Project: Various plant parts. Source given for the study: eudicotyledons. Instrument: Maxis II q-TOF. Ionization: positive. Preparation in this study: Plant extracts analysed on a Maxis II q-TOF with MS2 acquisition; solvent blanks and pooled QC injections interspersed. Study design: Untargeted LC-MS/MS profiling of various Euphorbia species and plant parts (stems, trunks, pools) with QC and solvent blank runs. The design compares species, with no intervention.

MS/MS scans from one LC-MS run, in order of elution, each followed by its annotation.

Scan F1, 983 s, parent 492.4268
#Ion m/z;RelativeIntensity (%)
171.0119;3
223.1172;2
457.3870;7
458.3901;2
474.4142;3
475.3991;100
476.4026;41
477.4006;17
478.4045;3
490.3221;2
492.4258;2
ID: Unassigned.

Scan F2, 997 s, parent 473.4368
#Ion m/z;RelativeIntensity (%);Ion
109.0989;8;
111.1156;8;
147.1180;5;
149.1319;6;
163.1480;5;
191.1827;20;
192.1842;5;
207.1707;18;
247.2422;24;C18H31+
437.4143;24;C32H53+ loss of 2 H2O
438.4164;7;
455.4237;100;C32H55O+ loss of H2O
456.4274;30;
457.4346;6;
ID: The ion is C32H57O2+.

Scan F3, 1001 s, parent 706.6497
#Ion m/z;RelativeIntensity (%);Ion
109.1014;5;C8H13+
121.1004;4;
123.1171;5;
177.1637;6;C13H21+
191.1784;7;
203.1790;4;C15H23+
205.1933;5;
217.1953;5;C16H25+
229.1945;9;C17H25+
231.2095;14;C17H27+
409.3822;100;C30H49+
410.3855;34;
411.3930;7;
437.4108;4;
ID: Ion C48H84NO2+, likely [M+NH4]+ of C48H80O2; structure open. Likely class: Prenol lipids.
Chance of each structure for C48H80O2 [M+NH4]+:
36% CCCCCC=CCC=CCCCCCCCC(=O)OC1CCC2(C)C3=C(CCC2C1(C)C)C1(C)CCC(C(C)CCC=C(C)C)C1(C)CC3
10% C=C(C)C1CCC2(C)CCC3(C)C(CCC4C5(C)CCC(OC(=O)CC=CCCCCCCCC=CCCCCC)C(C)(C)C5CCC43C)C12
54% not listed

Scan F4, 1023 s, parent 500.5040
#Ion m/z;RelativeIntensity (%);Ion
95.0853;10;C7H11+
97.1011;7;C7H13+
109.1006;8;C8H13+
123.1163;7;
135.1169;7;
149.1320;7;
429.4447;29;C31H57+ loss of H9NO3
430.4512;7;
447.4552;100;C31H59O+ loss of 2 H2O + NH3
448.4588;37;
463.4500;16;
464.4514;8;
465.4659;66;C31H61O2+ loss of H2O + NH3
466.4714;18;
ID: Ion C31H66NO3+, likely [M+NH4]+ of C31H62O3; structure open. Likely class: Fatty Acyls.

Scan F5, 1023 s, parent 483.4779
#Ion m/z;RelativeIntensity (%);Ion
109.1008;23;C8H13+
123.1185;15;
125.1349;13;
141.1263;13;C9H17O+
151.1486;13;C11H19+
195.1010;16;
213.1125;26;
429.4435;32;C31H57+ loss of 3 H2O
430.4469;13;
447.4544;100;C31H59O+ loss of 2 H2O
448.4578;42;
465.3890;13;
465.4661;44;C31H61O2+ loss of H2O
466.4689;21;
ID: The ion is C31H63O3+.
Chance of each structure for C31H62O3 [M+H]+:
14% [2,2-bis(hydroxymethyl)cyclooctacosyl]methanol, OCC1CCCCCCCCCCCCCCCCCCCCCCCCCCC1(CO)CO
11% omega-hydroxyhentriacontanoic acid, O=C(O)CCCCCCCCCCCCCCCCCCCCCCCCCCCCCCO
4% Methyl 30-hydroxytriacontanoate, COC(=O)CCCCCCCCCCCCCCCCCCCCCCCCCCCCCO
71% not listed

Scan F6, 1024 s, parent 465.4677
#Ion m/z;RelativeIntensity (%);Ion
81.0703;17;C6H9+
95.0859;28;C7H11+
99.1172;16;C7H15+
109.1009;23;C8H13+
111.1171;15;C8H15+
183.2125;30;
429.4426;42;C31H57+ loss of 2 H2O
430.4484;22;
433.2948;18;
447.4555;100;C31H59O+ loss of H2O
448.4576;19;
449.4698;72;
450.4770;21;
465.4685;65;precursor
ID: Ion formula probably C31H61O2+.

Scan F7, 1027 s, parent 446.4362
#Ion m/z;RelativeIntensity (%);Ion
95.0858;18;C7H11+
109.1014;22;C8H13+
123.1165;18;
149.1323;18;
165.0542;20;
191.1798;32;
203.1799;26;C15H23+
205.1949;58;C15H25+
219.2112;50;C16H27+
409.3830;53;
410.3856;32;
427.3940;18;
429.4095;100;C30H53O+ loss of NH3
430.4136;35;
ID: Ion C30H56NO+, likely [M+NH4]+ of C30H52O; structure open.

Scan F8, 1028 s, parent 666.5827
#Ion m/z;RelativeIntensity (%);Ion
109.1015;36;C8H13+
137.1322;43;
149.1322;40;
153.0910;100;C9H13O2+
163.1484;43;
191.1790;88;
205.1222;37;C13H17O2+
205.1946;51;C15H25+
219.1390;43;
237.2211;44;C16H29O+
389.3045;50;C25H41O3+
409.3810;38;C30H49+
429.3369;41;C28H45O3+
649.5559;43;C44H73O3+ loss of NH3
ID: Ion C44H76NO3+, likely [M+NH4]+ of C44H72O3; structure open.
Chance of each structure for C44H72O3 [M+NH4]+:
9% CCCCCCCCCCCCCCCC(=O)Oc1cc2c(c(C)c1C)OC(C)(CCC=C(C)CCC=C(C)CCC=C(C)C)CC2 (in silico)
4% CCCCCCCCCCCCCCC(=O)Oc1c(C)c(C)c2c(c1C)CCC(C)(CCC=C(C)CCC=C(C)CCC=C(C)C)O2 (in silico)
3% CCCCCCCCCCCCCCCC(=O)Oc1cc(C)c2c(c1C)CCC(C)(CCC=C(C)CCC=C(C)CCC=C(C)C)O2 (in silico)
84% not listed

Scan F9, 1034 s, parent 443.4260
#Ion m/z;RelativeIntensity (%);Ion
95.0854;21;C7H11+
97.1018;16;C7H13+
109.1011;25;C8H13+
123.1179;22;
137.1328;25;
149.1330;26;
163.1484;26;
177.1641;17;C13H21+
191.1797;20;
205.1956;28;C15H25+
219.2107;35;C16H27+
409.3820;19;C30H49+ loss of CH6O
429.4088;41;C30H53O+ loss of CH2
443.4264;100;precursor
ID: Ion formula probably C31H55O+. Another ion of the same compound would help confirm this.

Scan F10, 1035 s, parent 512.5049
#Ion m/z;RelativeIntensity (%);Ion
83.0861;16;C6H11+
97.1017;43;C7H13+
111.1170;44;C8H15+
125.1333;30;
139.1488;15;C10H19+
153.1643;17;C11H21+
167.1796;15;C12H23+
181.1948;12;C13H25+
185.1533;9;C11H21O2+
459.4576;100;C32H59O+ loss of 2 H2O + NH3
460.4591;33;
477.4681;26;C32H61O2+ loss of H2O + NH3
478.4706;15;
494.4924;15;C32H64NO2+ loss of H2O
ID: Ion C32H66NO3+, likely [M+NH4]+ of C32H62O3; structure open.

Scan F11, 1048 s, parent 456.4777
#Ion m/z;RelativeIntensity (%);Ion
95.0861;16;C7H11+
103.0762;33;
109.1018;20;C8H13+
123.1172;19;
149.1327;18;
163.1488;34;
191.1799;38;
203.1797;17;
207.1759;15;
233.2267;24;C17H29+
421.4413;100;C29H57O+ loss of H2O + NH3
422.4453;33;
423.4001;70;
441.4115;47;
ID: Ion C29H62NO2+, likely [M+NH4]+ of C29H58O2; structure open. Likely class: Fatty Acyls.

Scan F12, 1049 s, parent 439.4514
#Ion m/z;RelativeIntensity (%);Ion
95.0856;18;C7H11+
97.1018;14;C7H13+
99.0807;14;C6H11O+
109.1013;20;C8H13+
123.1169;15;
137.1332;14;
149.0971;25;
149.1342;21;
163.1488;20;
167.1062;14;
191.1793;17;
421.4419;100;C29H57O+ loss of H2O
422.4467;30;
437.4162;15;
ID: Ion C29H59O2+, likely [M+H]+ of C29H58O2; structure open. Likely class: Fatty Acyls.
